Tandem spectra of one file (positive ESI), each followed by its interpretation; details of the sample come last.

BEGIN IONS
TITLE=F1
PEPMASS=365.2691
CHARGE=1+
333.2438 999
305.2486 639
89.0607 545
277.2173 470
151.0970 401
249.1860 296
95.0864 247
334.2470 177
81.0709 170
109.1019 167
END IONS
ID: The ion is C22H37O4+. Estimated probability 1.00. Eluted at 14.0 min.
Fragment ions: 333.2438 C21H33O3+ loss of CH4O | 305.2486 C20H33O2+ loss of C2H4O2 | 277.2173 C18H29O2+ loss of C4H8O2 | 249.1860 C16H25O2+ loss of C6H12O2 | 151.0970 C6H15O4+ | 109.1019 C8H13+ | 95.0864 C7H11+ | 81.0709 C6H9+

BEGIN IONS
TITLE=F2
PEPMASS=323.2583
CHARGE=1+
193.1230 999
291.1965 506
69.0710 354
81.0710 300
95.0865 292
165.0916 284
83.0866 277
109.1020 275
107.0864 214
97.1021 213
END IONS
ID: The ion is C20H35O3+. Estimated probability 1.00. Eluted at 12.8 min.
Fragment ions: 193.1230 C12H17O2+ loss of C8H18O | 165.0916 C10H13O2+ loss of C10H22O | 109.1020 C8H13+ | 107.0864 C8H11+ | 97.1021 C7H13+ | 95.0865 C7H11+ | 83.0866 C6H11+ | 81.0710 C6H9+ | 69.0710 C5H9+

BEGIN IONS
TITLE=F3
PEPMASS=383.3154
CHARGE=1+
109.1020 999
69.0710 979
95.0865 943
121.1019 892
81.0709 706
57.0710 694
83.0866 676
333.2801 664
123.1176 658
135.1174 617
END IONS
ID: The ion is C23H43O4+. Estimated probability 1.00. Eluted at 12.7 min.
Fragment ions: 333.2801 C22H37O2+ loss of CH6O2 | 135.1174 C10H15+ | 123.1176 C9H15+ | 109.1020 C8H13+ | 95.0865 C7H11+ | 83.0866 C6H11+ | 81.0709 C6H9+ | 69.0710 C5H9+ | 57.0710 C4H9+

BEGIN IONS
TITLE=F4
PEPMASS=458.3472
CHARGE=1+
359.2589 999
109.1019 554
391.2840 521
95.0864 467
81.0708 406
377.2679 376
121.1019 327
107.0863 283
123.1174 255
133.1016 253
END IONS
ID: Likely formula C25H44O6 ([M+NH4]+, ion C25H48NO6+). Estimated probability 0.96. Eluted at 12.7 min.
Fragment ions: 359.2589 C23H35O3+ loss of C2H13NO3 | 123.1174 C9H15+ | 109.1019 C8H13+ | 107.0863 C8H11+ | 95.0864 C7H11+ | 81.0708 C6H9+

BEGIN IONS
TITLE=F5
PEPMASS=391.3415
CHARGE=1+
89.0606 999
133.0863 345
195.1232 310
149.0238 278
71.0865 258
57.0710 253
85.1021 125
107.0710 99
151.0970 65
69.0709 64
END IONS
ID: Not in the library, but it fragments like 3,6,9,12-Tetraoxatetracosan-1-ol (CCCCCCCCCCCCOCCOCCOCCOCCO) offset by +28.0313 = +C2H4. Formula C22H46O5, [M+H]+. The scaffold is a hypothesis. Eluted at 13.0 min.
Fragment ions: 195.1232 C8H19O5+ loss of C14H28 | 151.0970 C6H15O4+ | 107.0710 C4H11O3+ | 85.1021 C6H13+ | 71.0865 C5H11+ | 69.0709 C5H9+ | 57.0710 C4H9+

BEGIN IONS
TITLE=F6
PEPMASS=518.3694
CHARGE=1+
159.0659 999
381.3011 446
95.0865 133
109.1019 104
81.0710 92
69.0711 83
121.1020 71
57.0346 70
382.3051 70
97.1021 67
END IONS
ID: Likely formula C27H48O8 ([M+NH4]+, ion C27H52NO8+). Estimated probability 0.95. Eluted at 13.6 min.
Structure candidates for C27H48O8 [M+NH4]+, most likely first: 2,3-diacetyloxypropyl 12-acetyloxyoctadecanoate, CCCCCCC(CCCCCCCCCCC(=O)OCC(COC(C)=O)OC(C)=O)OC(C)=O 45% | 1,3-diacetyloxypropan-2-yl 12-acetyloxyoctadecanoate, CCCCCCC(CCCCCCCCCCC(=O)OC(COC(C)=O)COC(C)=O)OC(C)=O 7% | CCCCCCCC(CCCCCCCCCC(=O)OCC(COC(C)=O)OC(C)=O)OC(C)=O 6% | 2,3-diacetyloxypropyl 9-acetyloxyoctadecanoate, CCCCCCCCCC(CCCCCCCC(=O)OCC(COC(C)=O)OC(C)=O)OC(C)=O 4% | 1,3-diacetyloxypropan-2-yl 10-acetyloxyoctadecanoate, CCCCCCCCC(CCCCCCCCC(=O)OC(COC(C)=O)COC(C)=O)OC(C)=O 3% | not listed 35%
Fragment ions: 381.3011 C23H41O4+ loss of C4H11NO4 | 159.0659 C7H11O4+ | 109.1019 C8H13+ | 97.1021 C7H13+ | 95.0865 C7H11+ | 81.0710 C6H9+ | 69.0711 C5H9+ | 57.0346 C3H5O+

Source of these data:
Source given for the study: environmental samples
Method: laboratory 12
Extract: PPL solid-phase extraction
Material: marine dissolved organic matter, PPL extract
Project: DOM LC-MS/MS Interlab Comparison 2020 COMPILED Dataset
